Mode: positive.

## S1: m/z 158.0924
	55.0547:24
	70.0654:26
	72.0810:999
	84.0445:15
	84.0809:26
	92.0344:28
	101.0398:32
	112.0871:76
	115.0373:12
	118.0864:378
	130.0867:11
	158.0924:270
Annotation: The ion is C6H12N3O2+. Observed at 0.6 min.
Assigned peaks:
158.0924 precursor
118.0864 C5H12NO2+ (CN2 lost)
112.0871 C5H10N3+ (CH2O2 lost)
72.0810 C4H10N+ (C2H2N2O2 lost)

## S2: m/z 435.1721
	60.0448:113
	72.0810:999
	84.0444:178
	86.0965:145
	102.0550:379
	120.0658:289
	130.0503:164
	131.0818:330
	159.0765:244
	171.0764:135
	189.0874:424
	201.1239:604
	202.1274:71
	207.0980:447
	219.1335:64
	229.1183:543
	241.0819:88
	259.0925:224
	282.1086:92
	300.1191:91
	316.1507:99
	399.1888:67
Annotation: C16H27N4O10+; most likely C16H26N4O10 as [M+H]+. No structure assigned. Observed at 0.6 min.
Assigned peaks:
316.1507 C13H22N3O6+
300.1191 C12H18N3O6+
282.1086 C12H16N3O5+
259.0925 C10H15N2O6+
241.0819 C10H13N2O5+
229.1183 C10H17N2O4+
219.1335 C9H19N2O4+
207.0980 C7H15N2O5+
201.1239 C9H17N2O3+
189.0874 C7H13N2O4+
171.0764 C7H11N2O3+
159.0765 C6H11N2O3+
131.0818 C5H11N2O2+
130.0503 C5H8NO3+
120.0658 C4H10NO3+
102.0550 C4H8NO2+
86.0965 C5H12N+
84.0444 C4H6NO+
72.0810 C4H10N+
60.0448 C2H6NO+

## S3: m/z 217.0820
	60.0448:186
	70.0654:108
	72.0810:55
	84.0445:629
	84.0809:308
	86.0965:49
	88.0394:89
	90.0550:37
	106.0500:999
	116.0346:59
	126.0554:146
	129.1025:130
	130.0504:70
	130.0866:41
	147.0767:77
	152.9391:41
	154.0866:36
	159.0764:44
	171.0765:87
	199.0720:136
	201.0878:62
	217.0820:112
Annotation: C8H13N2O5+; most likely C8H12N2O5 as [M+H]+. No structure assigned. Likely class: Carboxylic acids and derivatives. Observed at 0.6 min.
Ranked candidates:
O=C1CCC(C(=O)NC(CO)C(=O)O)N1 as [M+H]+ 43%
H-glu-ser-oh, NC(CCC(=O)O)C(=O)NC(CO)C(=O)O as [M+H-H2O]+ 7%
something else 50%
Assigned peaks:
217.0820 precursor
199.0720 C8H11N2O4+ (H2O lost)
171.0765 C7H11N2O3+ (CH2O2 lost)
159.0764 C6H11N2O3+ (C2H2O2 lost)
147.0767 C5H11N2O3+ (C3H2O2 lost)
130.0866 C6H12NO2+ (C2HNO3 lost)
130.0504 C5H8NO3+ (C3H5NO2 lost)
129.1025 C6H13N2O+ (C2O4 lost)
126.0554 C6H8NO2+ (C2H5NO3 lost)
116.0346 C4H6NO3+
106.0500 C3H8NO3+
88.0394 C3H6NO2+
86.0965 C5H12N+
84.0809 C5H10N+
84.0445 C4H6NO+
72.0810 C4H10N+
70.0654 C4H8N+
60.0448 C2H6NO+

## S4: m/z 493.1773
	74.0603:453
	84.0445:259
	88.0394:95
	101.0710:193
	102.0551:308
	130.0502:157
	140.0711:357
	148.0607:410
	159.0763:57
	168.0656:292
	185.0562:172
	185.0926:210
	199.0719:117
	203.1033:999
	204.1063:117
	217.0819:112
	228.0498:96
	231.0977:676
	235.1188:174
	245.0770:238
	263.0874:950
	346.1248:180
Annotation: C18H29N4O12+; most likely C18H28N4O12 as [M+H]+. No structure assigned. Likely class: Polypeptides. Observed at 0.6 min.
Ranked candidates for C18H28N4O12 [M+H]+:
CC(O)C(N)C(=O)NC(CCC(=O)O)C(=O)NC(CC(=O)O)C(=O)NC(CCC(=O)O)C(=O)O (in silico) 18%
something else 82%
Assigned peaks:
346.1248 C13H20N3O8+
263.0874 C9H15N2O7+
245.0770 C9H13N2O6+
231.0977 C9H15N2O5+
228.0498 C9H10NO6+
217.0819 C8H13N2O5+
203.1033 C8H15N2O4+
199.0719 C8H11N2O4+
185.0926 C8H13N2O3+
185.0562 C7H9N2O4+
168.0656 C8H10NO3+
159.0763 C6H11N2O3+
148.0607 C5H10NO4+
140.0711 C7H10NO2+
130.0502 C5H8NO3+
102.0551 C4H8NO2+
101.0710 C4H9N2O+
88.0394 C3H6NO2+
84.0445 C4H6NO+
74.0603 C3H8NO+

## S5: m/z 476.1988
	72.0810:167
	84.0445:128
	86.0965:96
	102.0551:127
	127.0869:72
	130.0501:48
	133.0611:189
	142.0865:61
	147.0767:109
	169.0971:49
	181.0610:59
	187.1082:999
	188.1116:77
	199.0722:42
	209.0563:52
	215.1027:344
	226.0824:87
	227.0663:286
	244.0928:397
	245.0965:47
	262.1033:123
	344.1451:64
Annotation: C18H30N5O10+; most likely C18H29N5O10 as [M+H]+. No structure assigned. Likely class: Polypeptides. Observed at 0.6 min.
Ranked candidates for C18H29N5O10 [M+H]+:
CC(C)C(NC(=O)C(N)CC(=O)O)C(=O)NC(CCC(=O)O)C(=O)NC(CC(N)=O)C(=O)O (in silico) 19%
something else 81%
Assigned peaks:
344.1451 C14H22N3O7+
262.1033 C9H16N3O6+
244.0928 C9H14N3O5+
227.0663 C9H11N2O5+
226.0824 C9H12N3O4+
215.1027 C9H15N2O4+
209.0563 C9H9N2O4+
199.0722 C8H11N2O4+
187.1082 C8H15N2O3+
181.0610 C8H9N2O3+
169.0971 C8H13N2O2+
147.0767 C5H11N2O3+
142.0865 C7H12NO2+
133.0611 C4H9N2O3+
130.0501 C5H8NO3+
127.0869 C6H11N2O+
102.0551 C4H8NO2+
86.0965 C5H12N+
84.0445 C4H6NO+
72.0810 C4H10N+

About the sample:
Organism or sample type: Staphylococcus aureus
Instrument: Q Exactive
Preparation in this study: Culture supernatant sampled every 30 min; reverse-phase C18 LC-MS/MS on a Q Exactive, electrospray positive mode.
Sample: medium: cation-adjusted Mueller-Hinton broth; time: 30 min; method: C18 reverse phase, positive ESI, Q Exactive; material: culture supernatant; strain: USA300
Title: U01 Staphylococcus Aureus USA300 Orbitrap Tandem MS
